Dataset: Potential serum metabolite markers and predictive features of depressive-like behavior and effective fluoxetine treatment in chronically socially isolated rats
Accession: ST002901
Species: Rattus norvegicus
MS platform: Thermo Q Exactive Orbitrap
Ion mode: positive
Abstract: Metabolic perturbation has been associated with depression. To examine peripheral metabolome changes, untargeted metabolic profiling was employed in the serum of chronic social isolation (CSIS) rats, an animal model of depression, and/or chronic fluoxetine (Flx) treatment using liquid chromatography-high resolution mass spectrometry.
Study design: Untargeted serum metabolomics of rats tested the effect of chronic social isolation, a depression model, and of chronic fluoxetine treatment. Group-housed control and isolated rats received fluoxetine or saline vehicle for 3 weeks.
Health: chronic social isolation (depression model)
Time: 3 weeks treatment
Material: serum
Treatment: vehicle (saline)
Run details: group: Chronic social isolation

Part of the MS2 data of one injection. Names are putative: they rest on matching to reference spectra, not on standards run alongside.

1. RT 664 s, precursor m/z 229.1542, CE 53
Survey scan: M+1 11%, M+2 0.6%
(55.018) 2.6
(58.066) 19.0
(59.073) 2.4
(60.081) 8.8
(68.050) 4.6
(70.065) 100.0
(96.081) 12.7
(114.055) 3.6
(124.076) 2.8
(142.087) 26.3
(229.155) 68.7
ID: The ion is C11H21N2O3+. Class: Carboxylic acids and derivatives.
Peaks:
58.066 C3H8N+
60.081 C3H10N+
68.050 C4H6N+
70.065 C4H8N+
96.081 C6H10N+
142.087 C7H12NO2+ (C4H9NO lost)
229.155 C11H21N2O3+ (precursor)
Candidates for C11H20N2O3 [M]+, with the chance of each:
30% Tmap, CC(C(=O)N1CCCC1C(=O)[O-])[N+](C)(C)C
70% not listed

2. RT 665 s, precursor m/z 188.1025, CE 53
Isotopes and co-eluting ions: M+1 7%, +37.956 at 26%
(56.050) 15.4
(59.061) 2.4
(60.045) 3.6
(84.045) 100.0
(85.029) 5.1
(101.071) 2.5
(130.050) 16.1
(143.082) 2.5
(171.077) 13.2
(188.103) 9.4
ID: Likely formula C7H13N3O3 ([M+H]+, ion C7H14N3O3+). Class: Carboxylic acids and derivatives.
Peaks:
56.050 C3H6N+
84.045 C4H6NO+
85.029 C4H5O2+
130.050 C5H8NO3+ (C2H6N2 lost)
171.077 C7H11N2O3+ (NH3 lost)
188.103 C7H14N3O3+ (precursor)
Candidates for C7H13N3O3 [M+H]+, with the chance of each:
16% CC(=N)NC(=O)CCC(N)C(=O)O (in silico)
6% 5-amino-2-(1-aminoethylideneamino)-5-oxopentanoic acid, CC(N)=NC(CCC(N)=O)C(=O)O
5% N-acetyl-2-aminopentanediamide, CC(=O)NC(=O)C(N)CCC(N)=O
4% CC(=O)NC(CCC(=N)N)C(=O)O (in silico)
69% not listed

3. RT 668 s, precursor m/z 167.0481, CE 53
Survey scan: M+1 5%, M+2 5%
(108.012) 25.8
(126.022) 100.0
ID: The ion is C4H11N2O3S+. Class: Organic sulfonic acids and derivatives.
Peaks:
108.012 C2H6NO2S+ (C2H5NO lost)
126.022 C2H8NO3S+ (C2H3N lost)

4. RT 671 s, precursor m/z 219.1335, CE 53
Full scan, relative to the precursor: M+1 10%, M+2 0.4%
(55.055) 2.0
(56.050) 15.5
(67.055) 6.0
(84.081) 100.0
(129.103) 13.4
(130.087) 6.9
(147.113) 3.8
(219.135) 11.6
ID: The ion is C9H19N2O4+. Class: Carboxylic acids and derivatives.
Peaks:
56.050 C3H6N+
67.055 C5H7+
84.081 C5H10N+
129.103 C6H13N2O+ (C3H6O3 lost)
130.087 C6H12NO2+ (C3H7NO2 lost)
219.135 C9H19N2O4+ (precursor)

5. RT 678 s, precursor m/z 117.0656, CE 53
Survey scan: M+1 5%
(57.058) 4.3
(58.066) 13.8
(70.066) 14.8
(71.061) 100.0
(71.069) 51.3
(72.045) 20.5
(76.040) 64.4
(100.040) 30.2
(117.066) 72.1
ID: The ion is C4H9N2O2+. Class: Carboxylic acids and derivatives.
Peaks:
58.066 C3H8N+ (CHNO2 lost)
71.061 C3H7N2+ (CH2O2 lost)
72.045 C3H6NO+ (CH3NO lost)
76.040 C2H6NO2+ (C2H3N lost)
100.040 C4H6NO2+ (NH3 lost)
117.066 C4H9N2O2+ (precursor)

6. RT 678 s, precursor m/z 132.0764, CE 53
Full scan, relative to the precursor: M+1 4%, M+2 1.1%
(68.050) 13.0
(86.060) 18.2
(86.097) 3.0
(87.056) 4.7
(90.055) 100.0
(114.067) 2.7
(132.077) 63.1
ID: Level 2: Creatine | C4H9N3O2 | [M+H]+ | CN(CC(=O)O)C(=N)N. Belongs to Organic acids and derivatives > Carboxylic acids and derivatives.
Peaks:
87.056 C3H7N2O+ (CH3NO lost)
90.055 C3H8NO2+ (CH2N2 lost)
114.067 C4H8N3O+ (H2O lost)
132.077 C4H10N3O2+ (precursor)

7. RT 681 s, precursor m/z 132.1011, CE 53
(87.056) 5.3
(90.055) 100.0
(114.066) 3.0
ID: The ion is C6H14NO2+. Possibly formed in the source.
Peaks:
90.055 C3H8NO2+ (C3H6 lost)

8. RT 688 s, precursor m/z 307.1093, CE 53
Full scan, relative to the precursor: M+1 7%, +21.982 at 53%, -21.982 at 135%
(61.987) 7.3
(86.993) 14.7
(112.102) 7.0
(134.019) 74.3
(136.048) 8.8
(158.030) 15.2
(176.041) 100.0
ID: No confident match or formula.

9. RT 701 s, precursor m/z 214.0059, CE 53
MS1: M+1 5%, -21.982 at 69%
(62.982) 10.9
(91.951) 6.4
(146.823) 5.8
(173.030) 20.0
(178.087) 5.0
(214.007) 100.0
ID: No confident match or formula.

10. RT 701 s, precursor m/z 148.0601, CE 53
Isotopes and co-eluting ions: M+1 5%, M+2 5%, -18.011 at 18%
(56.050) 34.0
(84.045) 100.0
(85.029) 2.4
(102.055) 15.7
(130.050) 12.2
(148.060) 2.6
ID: Best structure, with high confidence: glutamic acid, NC(CCC(=O)O)C(=O)O (C5H9NO4, [M+H]+). Class: Carboxylic acids and derivatives.
Peaks:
56.050 C3H6N+ (C2H4O4 lost)
84.045 C4H6NO+ (CH2O2 + H2O lost)
102.055 C4H8NO2+ (CH2O2 lost)
130.050 C5H8NO3+ (H2O lost)
148.060 C5H10NO4+ (precursor)
Candidates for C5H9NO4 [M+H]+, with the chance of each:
92% glutamic acid, NC(CCC(=O)O)C(=O)O
8% not listed

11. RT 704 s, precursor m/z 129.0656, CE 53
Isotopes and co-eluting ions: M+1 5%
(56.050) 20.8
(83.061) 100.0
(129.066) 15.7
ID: The ion is C5H9N2O2+. Class: Carboxylic acids and derivatives.
Peaks:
56.050 C3H6N+ (C2H3NO2 lost)
83.061 C4H7N2+ (CH2O2 lost)
129.066 C5H9N2O2+ (precursor)
Candidates, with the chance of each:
30% Glutamine, NC(=O)CCC(N)C(=O)O as [M+H-H2O]+
17% 2-Amino-4-cyanobutanoic acid, N#CCCC(N)C(=O)O as [M+H]+
6% 5-amino-3,4-dihydro-2H-pyrrole-2-carboxylic acid, NC1=NC(C(=O)O)CC1 as [M+H]+
47% not listed

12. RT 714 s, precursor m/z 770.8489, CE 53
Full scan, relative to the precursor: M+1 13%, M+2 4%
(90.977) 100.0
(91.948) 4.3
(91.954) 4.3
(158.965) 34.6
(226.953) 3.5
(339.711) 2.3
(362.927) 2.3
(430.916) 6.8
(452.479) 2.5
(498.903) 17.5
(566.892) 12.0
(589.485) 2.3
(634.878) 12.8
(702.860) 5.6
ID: No annotation.

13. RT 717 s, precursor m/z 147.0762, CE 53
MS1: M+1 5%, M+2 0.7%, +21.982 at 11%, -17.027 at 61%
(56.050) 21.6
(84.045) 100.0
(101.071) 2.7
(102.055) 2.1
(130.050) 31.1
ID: [M+H]+ of Glutamine (C5H10N2O3); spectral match. O=C(O)C(N)CCC(=N)O.
Peaks:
56.050 C3H6N+ (C2H5NO3 lost)
84.045 C4H6NO+ (CH5NO2 lost)
101.071 C4H9N2O+ (CH2O2 lost)
102.055 C4H8NO2+ (CH3NO lost)
130.050 C5H8NO3+ (NH3 lost)

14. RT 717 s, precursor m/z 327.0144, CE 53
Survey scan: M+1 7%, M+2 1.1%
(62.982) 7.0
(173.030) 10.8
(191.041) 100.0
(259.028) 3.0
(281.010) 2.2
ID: Unknown.

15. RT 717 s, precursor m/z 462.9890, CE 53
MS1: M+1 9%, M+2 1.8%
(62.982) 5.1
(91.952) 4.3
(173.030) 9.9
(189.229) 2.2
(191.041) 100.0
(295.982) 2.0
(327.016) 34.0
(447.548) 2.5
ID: No confident match or formula.

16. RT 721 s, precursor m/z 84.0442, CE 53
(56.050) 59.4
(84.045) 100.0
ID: The ion is C4H6NO+. Possibly formed in the source.
Peaks:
56.050 C3H6N+ (CO lost)
84.045 C4H6NO+ (precursor)

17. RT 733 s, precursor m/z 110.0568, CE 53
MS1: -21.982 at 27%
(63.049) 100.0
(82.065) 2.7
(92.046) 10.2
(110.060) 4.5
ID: Not annotated.

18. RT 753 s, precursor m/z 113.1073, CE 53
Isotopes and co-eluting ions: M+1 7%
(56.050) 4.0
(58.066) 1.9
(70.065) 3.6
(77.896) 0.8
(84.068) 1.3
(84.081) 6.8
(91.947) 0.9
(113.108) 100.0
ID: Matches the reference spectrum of 1,4-Diazabicyclo[2.2.2]octane. Formula C6H12N2, ion [M+H]+, structure C1CN2CCN1CC2. Compound class: Organoheterocyclic compounds / Diazinanes.
Peaks:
56.050 C3H6N+ (C3H7N lost)
58.066 C3H8N+ (C3H5N lost)
70.065 C4H8N+ (C2H5N lost)
84.081 C5H10N+ (CH3N lost)
113.108 C6H13N2+ (precursor)

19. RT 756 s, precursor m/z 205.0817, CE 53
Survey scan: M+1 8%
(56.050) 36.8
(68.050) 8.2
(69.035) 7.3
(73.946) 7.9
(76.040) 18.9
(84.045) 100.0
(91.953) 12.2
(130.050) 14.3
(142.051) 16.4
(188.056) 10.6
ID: Level 2: Glutamylglycine | C7H12N2O5 | [M+H]+ | NC(CCC(=O)NCC(=O)O)C(=O)O.
Peaks:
56.050 C3H6N+
68.050 C4H6N+
76.040 C2H6NO2+
84.045 C4H6NO+
130.050 C5H8NO3+ (C2H5NO2 lost)
142.051 C6H8NO3+ (CH5NO2 lost)
188.056 C7H10NO5+ (NH3 lost)

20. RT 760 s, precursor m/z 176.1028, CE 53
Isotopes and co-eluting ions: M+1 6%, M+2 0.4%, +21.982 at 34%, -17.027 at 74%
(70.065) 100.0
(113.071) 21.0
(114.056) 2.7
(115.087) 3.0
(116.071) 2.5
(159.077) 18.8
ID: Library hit: Citrulline; C6H13N3O3; [M+H]+; N=C(O)NCCCC(N)C(=O)O. Compound class: Carboxylic acids and derivatives.
Peaks:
70.065 C4H8N+
113.071 C5H9N2O+ (CH5NO2 lost)
114.056 C5H8NO2+ (CH6N2O lost)
115.087 C5H11N2O+ (CH3NO2 lost)
116.071 C5H10NO2+ (*CCCC(N)C(=O)O)
159.077 C6H11N2O3+ (NH3 lost)

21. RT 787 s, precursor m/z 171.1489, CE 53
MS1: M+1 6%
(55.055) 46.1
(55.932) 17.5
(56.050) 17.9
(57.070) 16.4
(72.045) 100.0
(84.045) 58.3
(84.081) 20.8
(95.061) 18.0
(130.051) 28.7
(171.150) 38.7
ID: Likely formula C9H18N2O ([M+H]+, ion C9H19N2O+).
Peaks:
55.055 C4H7+
56.050 C3H6N+
57.070 C4H9+
72.045 C3H6NO+ (C6H13N lost)
84.045 C4H6NO+ (C5H13N lost)
84.081 C5H10N+ (C4H9NO lost)
171.150 C9H19N2O+ (precursor)

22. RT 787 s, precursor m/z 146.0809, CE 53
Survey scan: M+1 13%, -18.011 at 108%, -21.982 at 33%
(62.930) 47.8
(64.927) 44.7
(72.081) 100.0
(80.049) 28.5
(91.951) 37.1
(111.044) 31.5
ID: Likely formula C6H11NO3 ([M+H]+, ion C6H12NO3+). Class: Carboxylic acids and derivatives.
Peaks:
72.081 C4H10N+ (C2H2O3 lost)
80.049 C5H6N+ (CH6O3 lost)
111.044 C6H7O2+ (H2O + NH3 lost)
